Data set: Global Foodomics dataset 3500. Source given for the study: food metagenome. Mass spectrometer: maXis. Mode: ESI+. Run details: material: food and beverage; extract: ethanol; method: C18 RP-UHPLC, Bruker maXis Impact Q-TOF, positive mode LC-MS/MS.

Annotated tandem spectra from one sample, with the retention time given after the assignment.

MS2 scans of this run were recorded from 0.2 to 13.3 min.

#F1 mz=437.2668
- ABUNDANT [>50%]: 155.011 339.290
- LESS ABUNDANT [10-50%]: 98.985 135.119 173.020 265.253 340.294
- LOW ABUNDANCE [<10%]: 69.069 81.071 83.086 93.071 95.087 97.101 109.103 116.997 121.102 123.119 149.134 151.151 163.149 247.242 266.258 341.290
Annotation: LPA 18:1, C21H41O7P, [M+H]+ (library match). Double-bond position and branching are not determined. Compound class: lysophosphatidic acid. RT 456 s.
Peaks:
339.290: C21H39O3+ loss of H3PO4
265.253: C18H33O+
247.242: C18H31+
163.149: C12H19+
155.011: C3H8O5P+
121.102: C9H13+
98.985: H4O4P+
97.101: C7H13+
93.071: C7H9+
83.086: C6H11+
81.071: C6H9+

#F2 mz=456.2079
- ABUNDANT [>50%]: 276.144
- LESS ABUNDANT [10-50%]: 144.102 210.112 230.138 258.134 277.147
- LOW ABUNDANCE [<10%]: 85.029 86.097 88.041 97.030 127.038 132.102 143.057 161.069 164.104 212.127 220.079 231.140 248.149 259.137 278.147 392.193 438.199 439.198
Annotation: Likely formula C18H33NO12 ([M+H]+, ion C18H34NO12+). Estimated probability 0.98. RT 22 s.
Chance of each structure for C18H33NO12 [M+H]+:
CC(C)CC(NCC1(O)OCC(O)C(OC2OC(CO)C(O)C(O)C2O)C1O)C(=O)O 0.23
CC(C)CC(NCC1(O)OC(CO)C(OC2OC(CO)C(O)C(O)C2O)C1O)C(=O)O 0.13
not listed 0.64
Peaks:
438.199: C18H32NO11+ loss of H2O
276.144: C12H22NO6+
258.134: C12H20NO5+
248.149: C11H22NO5+
144.102: C7H14NO2+
132.102: C6H14NO2+
86.097: C5H12N+

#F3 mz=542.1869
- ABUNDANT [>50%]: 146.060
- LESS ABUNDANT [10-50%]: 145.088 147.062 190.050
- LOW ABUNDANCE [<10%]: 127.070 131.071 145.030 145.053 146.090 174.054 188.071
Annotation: Composition C24H32NO13+; not identified further. Estimated probability 0.91. RT 236 s.
Peaks:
190.050: C10H8NO3+
146.060: C9H8NO+
145.088: C10H11N+•
131.071: C6H11O3+

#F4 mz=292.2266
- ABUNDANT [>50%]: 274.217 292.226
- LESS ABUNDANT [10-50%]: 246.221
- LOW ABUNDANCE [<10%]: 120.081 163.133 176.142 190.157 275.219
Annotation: Likely formula C18H29NO2 ([M+H]+, ion C18H30NO2+). Estimated probability 0.95. RT 285 s.
Peaks:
292.226: C18H30NO2+ precursor
274.217: C18H28NO+ loss of H2O
246.221: C17H28N+ loss of CH2O2
120.081: C8H10N+

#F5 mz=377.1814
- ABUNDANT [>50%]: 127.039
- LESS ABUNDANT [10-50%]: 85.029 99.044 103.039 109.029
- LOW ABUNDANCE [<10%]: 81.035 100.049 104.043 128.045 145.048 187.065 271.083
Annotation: Composition C17H29O9+; not identified further. Estimated probability 0.93. RT 232 s.
Chance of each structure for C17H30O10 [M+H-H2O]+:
CCCC(C)OC1OC(COC(=O)CC(C)(O)CC(=O)O)C(O)C(O)C1O 0.11
not listed 0.89
Peaks:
127.039: C6H7O3+
109.029: C6H5O2+
103.039: C4H7O3+
99.044: C5H7O2+
85.029: C4H5O2+

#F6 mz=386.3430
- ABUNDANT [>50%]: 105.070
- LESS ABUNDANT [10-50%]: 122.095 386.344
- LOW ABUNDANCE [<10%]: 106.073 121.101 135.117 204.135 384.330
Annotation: Composition C26H44NO+; not identified further. Estimated probability 1.00. RT 571 s.
Peaks:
386.344: C26H44NO+ precursor
135.117: C10H15+
121.101: C9H13+
105.070: C8H9+

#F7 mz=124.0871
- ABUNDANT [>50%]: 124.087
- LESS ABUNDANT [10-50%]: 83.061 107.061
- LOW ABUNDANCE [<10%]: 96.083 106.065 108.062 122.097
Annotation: Composition C6H10N3+; not identified further. Class: Diazines. Estimated probability 1.00. RT 789 s.
Peaks:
124.087: C6H10N3+ precursor
107.061: C6H7N2+ loss of NH3
83.061: C4H7N2+ loss of C2H3N
